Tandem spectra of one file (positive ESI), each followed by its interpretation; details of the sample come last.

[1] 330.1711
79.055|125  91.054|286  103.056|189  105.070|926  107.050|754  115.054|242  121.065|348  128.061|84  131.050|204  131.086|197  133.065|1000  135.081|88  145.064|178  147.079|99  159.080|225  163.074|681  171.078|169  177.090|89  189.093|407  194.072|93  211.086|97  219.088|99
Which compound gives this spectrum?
Tentative: 2,2`-{Methylenebis[(4,1-phenylene)oxymethylene]}bis(oxirane) (C19H20O4, [M+NH4]+), c1cc(OCC2CO2)ccc1Cc1ccc(OCC2CO2)cc1, or a close isomer. Retention time: 580 s.
Annotated peaks: m/z 79.055 C6H7+; m/z 91.054 C7H7+; m/z 107.050 C7H7O+; m/z 115.054 C9H7+; m/z 121.065 C8H9O+; m/z 133.065 C9H9O+; m/z 145.064 C10H9O+; m/z 159.080 C11H11O+

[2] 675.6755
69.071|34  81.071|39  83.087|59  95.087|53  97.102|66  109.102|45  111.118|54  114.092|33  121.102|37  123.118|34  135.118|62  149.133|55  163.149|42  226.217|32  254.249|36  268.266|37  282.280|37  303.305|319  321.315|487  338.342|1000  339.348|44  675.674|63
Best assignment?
The ion is C44H87N2O2+. Retention time: 586 s.
Annotated peaks: m/z 97.102 C7H13+; m/z 109.102 C8H13+; m/z 111.118 C8H15+; m/z 135.118 C10H15+; m/z 149.133 C11H17+; m/z 163.149 C12H19+; m/z 303.305 C22H39+; m/z 321.315 C22H41O+; m/z 338.342 C22H44NO+; m/z 675.674 C44H87N2O2+ precursor

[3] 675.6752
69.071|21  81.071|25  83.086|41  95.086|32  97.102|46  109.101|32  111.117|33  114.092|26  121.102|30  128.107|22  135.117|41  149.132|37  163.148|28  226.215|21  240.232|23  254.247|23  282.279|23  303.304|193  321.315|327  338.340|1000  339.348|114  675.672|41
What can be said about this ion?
The ion is C44H87N2O2+. Class: Fatty Acyls. Retention time: 589 s.
Annotated peaks: m/z 83.086 C6H11+; m/z 97.102 C7H13+; m/z 135.117 C10H15+; m/z 303.304 C22H39+; m/z 321.315 C22H41O+; m/z 338.340 C22H44NO+; m/z 675.672 C44H87N2O2+ precursor

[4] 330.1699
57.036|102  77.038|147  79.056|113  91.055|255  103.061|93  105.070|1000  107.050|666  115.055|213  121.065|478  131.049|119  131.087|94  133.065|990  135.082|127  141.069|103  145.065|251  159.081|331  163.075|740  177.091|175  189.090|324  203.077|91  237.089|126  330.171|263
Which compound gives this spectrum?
The ion is C19H24NO4+. Class: Benzene and substituted derivatives. Retention time: 593 s.
Annotated peaks: m/z 77.038 C6H5+; m/z 91.055 C7H7+; m/z 105.070 C8H9+; m/z 107.050 C7H7O+; m/z 115.055 C9H7+; m/z 121.065 C8H9O+; m/z 131.049 C9H7O+; m/z 131.087 C10H11+; m/z 133.065 C9H9O+; m/z 141.069 C11H9+; m/z 145.065 C10H9O+; m/z 159.081 C11H11O+; m/z 163.075 C10H11O2+; m/z 177.091 C11H13O2+; m/z 330.171 C19H24NO4+ precursor

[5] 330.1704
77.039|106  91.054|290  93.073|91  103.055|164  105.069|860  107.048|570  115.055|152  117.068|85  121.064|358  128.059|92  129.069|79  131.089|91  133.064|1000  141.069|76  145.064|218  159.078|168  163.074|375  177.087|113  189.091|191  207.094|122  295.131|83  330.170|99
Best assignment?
Level 3: C19H20O4 | [M+NH4]+ | 2,2`-{Methylenebis[(4,1-phenylene)oxymethylene]}bis(oxirane) or isomer | c1cc(OCC2CO2)ccc1Cc1ccc(OCC2CO2)cc1. Retention time: 595 s.
Annotated peaks: m/z 77.039 C6H5+; m/z 91.054 C7H7+; m/z 103.055 C8H7+; m/z 107.048 C7H7O+; m/z 115.055 C9H7+; m/z 121.064 C8H9O+; m/z 129.069 C10H9+; m/z 133.064 C9H9O+; m/z 145.064 C10H9O+; m/z 189.091 C12H13O2+; m/z 330.170 C19H24NO4+ precursor

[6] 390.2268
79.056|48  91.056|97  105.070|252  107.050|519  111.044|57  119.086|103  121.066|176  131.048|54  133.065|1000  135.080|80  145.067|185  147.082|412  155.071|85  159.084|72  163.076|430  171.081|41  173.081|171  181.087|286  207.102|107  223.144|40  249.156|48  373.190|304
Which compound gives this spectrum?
The ion is C22H32NO5+. Retention time: 595 s.
Annotated peaks: m/z 105.070 C8H9+; m/z 107.050 C7H7O+; m/z 111.044 C6H7O2+; m/z 119.086 C9H11+; m/z 131.048 C9H7O+; m/z 133.065 C9H9O+; m/z 135.080 C9H11O+; m/z 147.082 C10H11O+; m/z 155.071 C8H11O3+; m/z 163.076 C10H11O2+; m/z 171.081 C12H11O+; m/z 173.081 C8H13O4+; m/z 181.087 C10H13O3+; m/z 207.102 C12H15O3+

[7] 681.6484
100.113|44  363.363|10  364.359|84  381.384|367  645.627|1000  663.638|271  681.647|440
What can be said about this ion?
Likely formula C42H84N2O4 ([M+H]+, ion C42H85N2O4+). Class: Fatty Acyls. Retention time: 595 s.
Annotated peaks: m/z 100.113 C6H14N+; m/z 364.359 C24H46NO+; m/z 381.384 C24H49N2O+; m/z 645.627 C42H81N2O2+ loss of 2 H2O; m/z 663.638 C42H83N2O3+ loss of H2O; m/z 681.647 C42H85N2O4+ precursor
Candidates for C42H84N2O4 [M+H]+, with the chance of each: CCCCCCC(O)CCCCCCCCCCC(=O)NCCCCCCNC(=O)CCCCCCCCCCC(O)CCCCCC (46%); CCCCCCCCC(O)CCCCCCCCC(=O)NCCCCCCNC(=O)CCCCCCCCC(O)CCCCCCCC (5%); something else (49%)

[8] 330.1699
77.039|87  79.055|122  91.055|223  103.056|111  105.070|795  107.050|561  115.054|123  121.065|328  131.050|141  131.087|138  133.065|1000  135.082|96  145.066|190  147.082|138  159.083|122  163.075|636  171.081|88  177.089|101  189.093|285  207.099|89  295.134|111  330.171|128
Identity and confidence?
Level 3: C19H20O4 | [M+NH4]+ | 2,2`-{Methylenebis[(4,1-phenylene)oxymethylene]}bis(oxirane) or isomer | c1cc(OCC2CO2)ccc1Cc1ccc(OCC2CO2)cc1. Retention time: 597 s.
Annotated peaks: m/z 77.039 C6H5+; m/z 79.055 C6H7+; m/z 107.050 C7H7O+; m/z 115.054 C9H7+; m/z 121.065 C8H9O+; m/z 133.065 C9H9O+; m/z 145.066 C10H9O+; m/z 163.075 C10H11O2+; m/z 171.081 C12H11O+; m/z 330.171 C19H24NO4+ precursor

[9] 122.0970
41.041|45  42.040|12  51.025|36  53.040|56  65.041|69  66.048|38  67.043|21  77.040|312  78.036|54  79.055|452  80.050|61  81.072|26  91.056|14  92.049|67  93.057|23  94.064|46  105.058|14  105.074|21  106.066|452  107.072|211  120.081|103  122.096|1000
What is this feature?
Likely formula C8H11N ([M+H]+, ion C8H12N+). Class: Pyridines and derivatives. Retention time: 598 s.
Annotated peaks: m/z 77.040 C6H5+ loss of C2H7N; m/z 79.055 C6H7+ loss of C2H5N; m/z 80.050 C5H6N+ loss of C3H6; m/z 92.049 C6H6N+ loss of C2H6; m/z 106.066 C7H8N+ loss of CH4; m/z 107.072 C7H9N+•; m/z 122.096 C8H12N+ precursor
Candidates for C8H11N [M+H]+, with the chance of each: 2,4,6-Trimethylpyridine, Cc1cc(C)nc(C)c1 (28%); 2,3,6-trimethylpyridine, Cc1ccc(C)c(C)n1 (6%); 2,3,5-Trimethylpyridine, Cc1cnc(C)c(C)c1 (4%); something else (62%)

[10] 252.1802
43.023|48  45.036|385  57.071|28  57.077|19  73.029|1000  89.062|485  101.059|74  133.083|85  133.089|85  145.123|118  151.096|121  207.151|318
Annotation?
The ion is C11H26NO5+. Another ion of the same compound would help confirm this. Retention time: 598 s.
Annotated peaks: m/z 73.029 C3H5O2+; m/z 101.059 C5H9O2+; m/z 145.123 C8H17O2+; m/z 151.096 C6H15O4+

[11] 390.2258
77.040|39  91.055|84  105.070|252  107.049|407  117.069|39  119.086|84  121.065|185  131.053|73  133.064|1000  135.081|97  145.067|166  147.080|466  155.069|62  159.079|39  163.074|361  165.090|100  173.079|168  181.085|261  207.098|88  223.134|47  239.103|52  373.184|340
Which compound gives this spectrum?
The ion is C22H32NO5+. Retention time: 599 s.
Annotated peaks: m/z 91.055 C7H7+; m/z 105.070 C8H9+; m/z 107.049 C7H7O+; m/z 119.086 C9H11+; m/z 121.065 C8H9O+; m/z 133.064 C9H9O+; m/z 135.081 C9H11O+; m/z 147.080 C10H11O+; m/z 165.090 C10H13O2+; m/z 181.085 C10H13O3+; m/z 223.134 C13H19O3+

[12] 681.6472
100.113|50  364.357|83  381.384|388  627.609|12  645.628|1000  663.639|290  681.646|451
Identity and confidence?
Likely formula C42H84N2O4 ([M+H]+, ion C42H85N2O4+). Class: Fatty Acyls. Retention time: 599 s.
Annotated peaks: m/z 100.113 C6H14N+; m/z 364.357 C24H46NO+; m/z 381.384 C24H49N2O+; m/z 645.628 C42H81N2O2+ loss of 2 H2O; m/z 663.639 C42H83N2O3+ loss of H2O; m/z 681.646 C42H85N2O4+ precursor
Candidates for C42H84N2O4 [M+H]+, with the chance of each: CCCCCCC(O)CCCCCCCCCCC(=O)NCCCCCCNC(=O)CCCCCCCCCCC(O)CCCCCC (46%); CCCCCCCCC(O)CCCCCCCCC(=O)NCCCCCCNC(=O)CCCCCCCCC(O)CCCCCCCC (5%); something else (49%)

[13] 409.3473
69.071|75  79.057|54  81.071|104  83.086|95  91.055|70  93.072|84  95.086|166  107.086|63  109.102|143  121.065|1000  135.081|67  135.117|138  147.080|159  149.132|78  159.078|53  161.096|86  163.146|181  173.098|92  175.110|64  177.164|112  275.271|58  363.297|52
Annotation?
Likely formula C29H44O ([M+H]+, ion C29H45O+). Class: Steroids and steroid derivatives. Retention time: 601 s.
Annotated peaks: m/z 69.071 C5H9+; m/z 81.071 C6H9+; m/z 83.086 C6H11+; m/z 91.055 C7H7+; m/z 95.086 C7H11+; m/z 107.086 C8H11+; m/z 109.102 C8H13+; m/z 121.065 C8H9O+; m/z 135.081 C9H11O+; m/z 135.117 C10H15+; m/z 147.080 C10H11O+; m/z 149.132 C11H17+; m/z 161.096 C11H13O+; m/z 177.164 C13H21+
Candidates for C29H44O [M+H]+, with the chance of each: C=C(C)C(CC)CCC(C)C1CCC2C3CCC4=CC(=O)C=CC4(C)C3CCC12C (in silico) (14%); something else (86%)

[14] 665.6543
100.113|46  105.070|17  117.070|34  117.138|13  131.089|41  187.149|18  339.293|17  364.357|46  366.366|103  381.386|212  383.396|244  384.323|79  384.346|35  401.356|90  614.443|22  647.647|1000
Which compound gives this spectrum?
Likely formula C42H84N2O3 ([M+H]+, ion C42H85N2O3+). Class: Fatty Acyls. Retention time: 601 s.
Annotated peaks: m/z 100.113 C6H14N+; m/z 364.357 C24H46NO+; m/z 381.386 C24H49N2O+; m/z 647.647 C42H83N2O2+ loss of H2O
Candidates for C42H84N2O3 [M+H]+, with the chance of each: CCCCCCCCCCCCCCCCCC(=O)NCCCCCCNC(=O)CCCCCCCCCCC(O)CCCCCC (in silico) (16%); CCCCCCCCCCCCCCCCCC(=O)NCCCCCCNC(=O)CC(O)CCCCCCCCCCCCCCC (in silico) (4%); something else (80%)

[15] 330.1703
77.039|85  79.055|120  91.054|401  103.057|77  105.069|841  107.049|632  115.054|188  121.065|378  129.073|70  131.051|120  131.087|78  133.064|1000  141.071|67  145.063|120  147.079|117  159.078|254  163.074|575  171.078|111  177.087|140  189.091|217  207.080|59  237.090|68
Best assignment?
Tentative: 2,2`-{Methylenebis[(4,1-phenylene)oxymethylene]}bis(oxirane) (C19H20O4, [M+NH4]+), c1cc(OCC2CO2)ccc1Cc1ccc(OCC2CO2)cc1, or a close isomer. Retention time: 601 s.
Annotated peaks: m/z 77.039 C6H5+; m/z 79.055 C6H7+; m/z 91.054 C7H7+; m/z 107.049 C7H7O+; m/z 115.054 C9H7+; m/z 121.065 C8H9O+; m/z 133.064 C9H9O+; m/z 141.071 C11H9+; m/z 189.091 C12H13O2+; m/z 237.090 C16H13O2+ loss of C3H11NO2

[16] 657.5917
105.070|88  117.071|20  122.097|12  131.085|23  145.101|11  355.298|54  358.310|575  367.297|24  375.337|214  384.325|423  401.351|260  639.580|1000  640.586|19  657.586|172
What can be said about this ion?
Tentative composition C42H77N2O3+. Class: Fatty Acyls. Retention time: 605 s.
Annotated peaks: m/z 105.070 C8H9+; m/z 358.310 C24H40NO+; m/z 375.337 C24H43N2O+; m/z 384.325 C26H42NO+; m/z 401.351 C26H45N2O+; m/z 639.580 C42H75N2O2+ loss of H2O; m/z 657.586 C42H77N2O3+ precursor

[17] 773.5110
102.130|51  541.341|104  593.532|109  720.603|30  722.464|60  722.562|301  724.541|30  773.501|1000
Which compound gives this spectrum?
Unknown. Retention time: 617 s.

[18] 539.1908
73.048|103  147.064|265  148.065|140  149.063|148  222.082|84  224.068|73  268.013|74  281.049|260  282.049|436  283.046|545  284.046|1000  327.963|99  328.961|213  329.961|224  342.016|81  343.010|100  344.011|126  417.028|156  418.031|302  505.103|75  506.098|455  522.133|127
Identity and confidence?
Not annotated. Retention time: 629 s.

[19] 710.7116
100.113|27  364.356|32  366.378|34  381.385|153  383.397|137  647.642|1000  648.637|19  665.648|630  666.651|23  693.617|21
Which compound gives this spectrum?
No confident match or formula. Retention time: 630 s.

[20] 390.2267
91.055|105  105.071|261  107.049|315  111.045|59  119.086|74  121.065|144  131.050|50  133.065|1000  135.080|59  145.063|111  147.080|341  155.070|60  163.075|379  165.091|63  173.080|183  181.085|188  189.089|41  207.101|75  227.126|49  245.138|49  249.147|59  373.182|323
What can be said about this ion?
The ion is C22H32NO5+. Retention time: 634 s.
Annotated peaks: m/z 91.055 C7H7+; m/z 105.071 C8H9+; m/z 107.049 C7H7O+; m/z 119.086 C9H11+; m/z 121.065 C8H9O+; m/z 131.050 C9H7O+; m/z 133.065 C9H9O+; m/z 135.080 C9H11O+; m/z 147.080 C10H11O+; m/z 155.070 C8H11O3+; m/z 163.075 C10H11O2+; m/z 165.091 C10H13O2+; m/z 173.080 C8H13O4+; m/z 207.101 C12H15O3+; m/z 245.138 C12H21O5+; m/z 249.147 C15H21O3+

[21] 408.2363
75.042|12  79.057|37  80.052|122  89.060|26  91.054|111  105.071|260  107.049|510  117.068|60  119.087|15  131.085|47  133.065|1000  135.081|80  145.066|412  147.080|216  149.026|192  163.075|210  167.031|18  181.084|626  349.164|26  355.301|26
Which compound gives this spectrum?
Likely formula C22H30O6 ([M+NH4]+, ion C22H34NO6+). Retention time: 634 s.
Annotated peaks: m/z 91.054 C7H7+; m/z 105.071 C8H9+; m/z 107.049 C7H7O+; m/z 131.085 C10H11+; m/z 133.065 C9H9O+; m/z 135.081 C9H11O+; m/z 145.066 C10H9O+; m/z 147.080 C10H11O+; m/z 163.075 C10H11O2+

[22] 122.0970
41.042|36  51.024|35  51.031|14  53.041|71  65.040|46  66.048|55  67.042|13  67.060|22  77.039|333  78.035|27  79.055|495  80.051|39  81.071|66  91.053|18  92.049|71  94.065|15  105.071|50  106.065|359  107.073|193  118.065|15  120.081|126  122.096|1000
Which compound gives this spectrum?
The ion is C8H12N+. Class: Pyridines and derivatives. Retention time: 634 s.
Annotated peaks: m/z 77.039 C6H5+ loss of C2H7N; m/z 79.055 C6H7+ loss of C2H5N; m/z 81.071 C6H9+ loss of C2H3N; m/z 92.049 C6H6N+ loss of C2H6; m/z 105.071 C8H9+ loss of NH3; m/z 106.065 C7H8N+ loss of CH4; m/z 107.073 C7H9N+•; m/z 122.096 C8H12N+ precursor

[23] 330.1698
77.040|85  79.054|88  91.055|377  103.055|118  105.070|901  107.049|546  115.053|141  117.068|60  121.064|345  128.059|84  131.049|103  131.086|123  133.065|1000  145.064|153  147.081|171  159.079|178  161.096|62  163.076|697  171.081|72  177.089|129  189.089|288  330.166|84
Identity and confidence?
Tentative: 2,2`-{Methylenebis[(4,1-phenylene)oxymethylene]}bis(oxirane) (C19H20O4, [M+NH4]+), c1cc(OCC2CO2)ccc1Cc1ccc(OCC2CO2)cc1, or a close isomer. Retention time: 634 s.
Annotated peaks: m/z 79.054 C6H7+; m/z 91.055 C7H7+; m/z 103.055 C8H7+; m/z 107.049 C7H7O+; m/z 121.064 C8H9O+; m/z 133.065 C9H9O+; m/z 145.064 C10H9O+; m/z 147.081 C10H11O+; m/z 163.076 C10H11O2+; m/z 171.081 C12H11O+

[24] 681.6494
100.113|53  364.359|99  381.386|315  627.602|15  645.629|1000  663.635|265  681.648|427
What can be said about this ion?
Likely formula C42H84N2O4 ([M+H]+, ion C42H85N2O4+). Class: Fatty Acyls. Retention time: 635 s.
Annotated peaks: m/z 100.113 C6H14N+; m/z 364.359 C24H46NO+; m/z 381.386 C24H49N2O+; m/z 645.629 C42H81N2O2+ loss of 2 H2O; m/z 681.648 C42H85N2O4+ precursor
Candidates for C42H84N2O4 [M+H]+, with the chance of each: CCCCCCC(O)CCCCCCCCCCC(=O)NCCCCCCNC(=O)CCCCCCCCCCC(O)CCCCCC (46%); CCCCCCCCC(O)CCCCCCCCC(=O)NCCCCCCNC(=O)CCCCCCCCC(O)CCCCCCCC (5%); something else (49%)

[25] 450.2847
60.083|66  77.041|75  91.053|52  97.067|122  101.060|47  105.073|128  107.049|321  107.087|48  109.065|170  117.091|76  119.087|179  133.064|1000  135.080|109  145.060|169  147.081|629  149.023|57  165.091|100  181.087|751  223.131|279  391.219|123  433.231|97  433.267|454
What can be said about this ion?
Likely formula C25H36O6 ([M+NH4]+, ion C25H40NO6+). Class: Benzene and substituted derivatives. Retention time: 636 s.
Annotated peaks: m/z 101.060 C5H9O2+; m/z 107.049 C7H7O+; m/z 109.065 C7H9O+; m/z 117.091 C6H13O2+; m/z 133.064 C9H9O+; m/z 135.080 C9H11O+; m/z 147.081 C10H11O+; m/z 149.023 C8H5O3+; m/z 165.091 C10H13O2+; m/z 181.087 C10H13O3+

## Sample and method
Source given for the study: unidentified soil organisms
Mass spectrometer: TripleTOF 5600
Study design: Untargeted metabolomics of soil samples was used to study how soil metabolites change under different nitrogen deposition conditions.
Method: positive mode, TripleTOF 5600
Material: soil
Dataset: Nitrogen deposition soil samples
